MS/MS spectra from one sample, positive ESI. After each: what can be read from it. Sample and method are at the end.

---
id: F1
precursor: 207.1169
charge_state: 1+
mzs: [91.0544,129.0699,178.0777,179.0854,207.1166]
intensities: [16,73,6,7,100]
label: ["C7H7+","C10H9+ (loss of C6H6)",null,"C14H11+ (loss of C2H4)","C16H15+ precursor"]
Result: Composition C16H15+; not identified further. Estimated probability 1.00. It comes off at 15.5 min.

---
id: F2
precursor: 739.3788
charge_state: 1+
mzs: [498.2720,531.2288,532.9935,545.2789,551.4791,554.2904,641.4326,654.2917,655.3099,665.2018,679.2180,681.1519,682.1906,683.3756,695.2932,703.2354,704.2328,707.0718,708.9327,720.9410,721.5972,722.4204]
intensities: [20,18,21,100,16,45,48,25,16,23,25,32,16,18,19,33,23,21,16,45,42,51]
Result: Unknown. It comes off at 13.9 min.

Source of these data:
Organism or sample type: Homo sapiens
Acquired on: LTQ Orbitrap Velos
Time: 12 h
Method: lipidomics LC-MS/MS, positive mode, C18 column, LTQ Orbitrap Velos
Material: cultured lung cells, lipid extract
Strain: Calu-3
Treatment: pandemic H1N1 influenza virus (Cal04)
Extract: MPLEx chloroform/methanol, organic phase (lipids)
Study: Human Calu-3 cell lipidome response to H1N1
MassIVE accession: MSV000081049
